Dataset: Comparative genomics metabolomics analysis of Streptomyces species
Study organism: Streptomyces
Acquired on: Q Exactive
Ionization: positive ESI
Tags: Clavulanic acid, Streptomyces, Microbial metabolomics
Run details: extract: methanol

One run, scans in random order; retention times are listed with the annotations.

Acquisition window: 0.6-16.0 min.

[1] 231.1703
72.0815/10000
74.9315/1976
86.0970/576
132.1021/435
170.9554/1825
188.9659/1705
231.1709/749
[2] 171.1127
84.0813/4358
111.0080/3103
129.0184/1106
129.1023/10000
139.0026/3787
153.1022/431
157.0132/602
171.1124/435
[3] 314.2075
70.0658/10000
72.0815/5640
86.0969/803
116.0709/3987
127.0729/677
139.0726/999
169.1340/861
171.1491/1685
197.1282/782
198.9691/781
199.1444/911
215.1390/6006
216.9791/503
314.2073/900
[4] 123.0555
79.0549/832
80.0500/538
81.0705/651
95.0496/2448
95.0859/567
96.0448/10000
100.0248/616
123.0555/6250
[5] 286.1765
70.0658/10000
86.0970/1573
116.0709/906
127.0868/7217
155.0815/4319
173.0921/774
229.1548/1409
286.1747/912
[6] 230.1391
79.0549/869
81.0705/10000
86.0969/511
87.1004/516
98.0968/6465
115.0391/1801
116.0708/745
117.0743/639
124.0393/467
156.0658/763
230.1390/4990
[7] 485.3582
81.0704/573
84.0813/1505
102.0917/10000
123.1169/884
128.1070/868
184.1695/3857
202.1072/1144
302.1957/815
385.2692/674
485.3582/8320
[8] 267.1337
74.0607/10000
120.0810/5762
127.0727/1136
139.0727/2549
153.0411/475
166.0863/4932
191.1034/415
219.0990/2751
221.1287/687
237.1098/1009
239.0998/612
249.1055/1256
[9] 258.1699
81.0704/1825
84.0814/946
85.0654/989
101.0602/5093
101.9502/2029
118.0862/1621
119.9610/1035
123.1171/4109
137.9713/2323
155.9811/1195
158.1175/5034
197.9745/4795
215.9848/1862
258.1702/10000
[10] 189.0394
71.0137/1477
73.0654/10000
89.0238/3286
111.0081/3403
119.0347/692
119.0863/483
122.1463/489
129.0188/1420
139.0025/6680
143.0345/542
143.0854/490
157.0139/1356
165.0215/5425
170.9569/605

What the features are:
1 (231.1703): Likely formula C11H22N2O3 ([M+H]+, ion C11H23N2O3+). Class: Carboxylic acids and derivatives. Retention 402 s.
Candidates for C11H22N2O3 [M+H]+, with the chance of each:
- Valylleucine, CC(C)CC(NC(=O)C(N)C(C)C)C(=O)O (0.08)
- ValylIsoleucine, CCC(C)C(NC(=O)C(N)C(C)C)C(=O)O (0.05)
- other (0.87)
Peaks:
- 231.1709: C11H23N2O3+ (precursor)
- 132.1021: C6H14NO2+ loss of C5H9NO
- 86.0970: C5H12N+
- 72.0815: C4H10N+
2 (171.1127): Composition C8H15N2O2+; not identified further. Retention 435 s.
Candidates, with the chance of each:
- N-alpha-acetyllysine, CC(=O)NC(CCCCN)C(=O)O as [M+H-H2O]+ (0.11)
- N-(2-oxoazepan-3-yl)acetamide, CC(=O)NC1CCCCNC1=O as [M+H]+ (0.10)
- other (0.79)
Peaks:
- 171.1124: C8H15N2O2+ (precursor)
- 153.1022: C8H13N2O+ loss of H2O
- 129.1023: C6H13N2O+ loss of C2H2O
- 84.0813: C5H10N+ loss of C3H5NO2
3 (314.2075): Likely formula C15H27N3O4 ([M+H]+, ion C15H28N3O4+). Retention 444 s.
Candidates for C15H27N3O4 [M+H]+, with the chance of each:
- Val-Pro-Val, CC(C)C(N)C(=O)N1CCCC1C(=O)NC(C(=O)O)C(C)C (0.22)
- Pro-Val-Val, CC(C)C(NC(=O)C(NC(=O)C1CCCN1)C(C)C)C(=O)O (0.08)
- Val-Val-Pro, CC(C)C(N)C(=O)NC(C(=O)N1CCCC1C(=O)O)C(C)C (0.06)
- other (0.64)
Peaks:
- 314.2073: C15H28N3O4+ (precursor)
- 215.1390: C10H19N2O3+ loss of C5H9NO
- 199.1444: C10H19N2O2+
- 197.1282: C10H17N2O2+
- 171.1491: C9H19N2O+
- 169.1340: C9H17N2O+
- 139.0726: C3H11N2O4+
- 116.0709: C5H10NO2+
- 86.0969: C5H12N+
- 72.0815: C4H10N+
- 70.0658: C4H8N+
4 (123.0555): Composition C6H7N2O+; not identified further. Retention 419 s.
Peaks:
- 123.0555: C6H7N2O+ (precursor)
- 96.0448: C5H6NO+ loss of HCN
- 80.0500: C5H6N+ loss of HNCO
5 (286.1765): Level 3: related to the [M+H]+ ion of diprotin A, CCC(C)C(N)C(=O)N1CCCC1C(=O)NC(C(=O)O)C(C)CC, with -C4H8 (-56.0626 Da). Formula C13H23N3O4, [M+H]+. The link is tentative. Retention 448 s.
Peaks:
- 286.1747: C13H24N3O4+ (precursor)
- 229.1548: C11H21N2O3+ loss of C2H3NO
- 173.0921: C7H13N2O3+
- 155.0815: C7H11N2O2+
- 127.0868: C6H11N2O+
- 116.0709: C5H10NO2+
- 86.0970: C5H12N+
- 70.0658: C4H8N+
6 (230.1391): Composition C11H20NO4+; not identified further. Retention 409 s.
Peaks:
- 230.1390: C11H20NO4+ (precursor)
- 156.0658: C7H10NO3+ loss of C4H10O
- 124.0393: C6H6NO2+
- 116.0708: C5H10NO2+
- 115.0391: C5H7O3+
- 98.0968: C6H12N+
- 86.0969: C5H12N+
- 81.0705: C6H9+
- 79.0549: C6H7+
7 (485.3582): Likely formula C26H48N2O6 ([M+H]+, ion C26H49N2O6+). Retention 440 s.
Candidates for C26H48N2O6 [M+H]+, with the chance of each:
- CC1(C)CC(OC(=O)CCC(=O)OC2CC(C)(C)N(CCO)C(C)(C)C2)CC(C)(C)N1CCO (0.49)
- CCON1C(C)(C)CC(OC(=O)CCC(=O)OC2CC(C)(C)N(OCC)C(C)(C)C2)CC1(C)C (0.05)
- other (0.46)
Peaks:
- 485.3582: C26H49N2O6+ (precursor)
- 202.1072: C9H16NO4+
- 184.1695: C11H22NO+
- 128.1070: C7H14NO+
- 123.1169: C9H15+
- 102.0917: C5H12NO+
- 84.0813: C5H10N+
- 81.0704: C6H9+
8 (267.1337): Likely formula C13H18N2O4 ([M+H]+, ion C13H19N2O4+). Retention 390 s.
Candidates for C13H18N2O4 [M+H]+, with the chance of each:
- H-Thr-Phe-OH, CC(O)C(N)C(=O)NC(Cc1ccccc1)C(=O)O (0.10)
- other (0.90)
Peaks:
- 221.1287: C12H17N2O2+ loss of CH2O2
- 191.1034: C7H15N2O4+ loss of C6H4
- 166.0863: C9H12NO2+
- 139.0727: C3H11N2O4+
- 120.0810: C8H10N+
- 74.0607: C3H8NO+
9 (258.1699): Composition C13H24NO4+; not identified further. Retention 416 s.
Candidates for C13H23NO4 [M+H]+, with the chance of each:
- 4-oxo-4-(2,2,6,6-tetramethylpiperidin-4-yl)oxybutanoic acid, CC1(C)CC(OC(=O)CCC(=O)O)CC(C)(C)N1 (0.12)
- other (0.88)
Peaks:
- 258.1702: C13H24NO4+ (precursor)
- 158.1175: C8H16NO2+
- 123.1171: C9H15+
- 118.0862: C5H12NO2+
- 101.0602: C5H9O2+
- 85.0654: C5H9O+
- 84.0814: C5H10N+
- 81.0704: C6H9+
10 (189.0394): Composition C7H9O6+; not identified further. Retention 423 s.
Peaks:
- 157.0139: C6H5O5+ loss of CH4O
- 143.0345: C6H7O4+ loss of CH2O2
- 129.0188: C5H5O4+ loss of C2H4O2
- 119.0347: C4H7O4+ loss of C3H2O2
- 111.0081: C5H3O3+ loss of C2H6O3
- 89.0238: C3H5O3+
- 73.0654: C4H9O+
- 71.0137: C3H3O2+
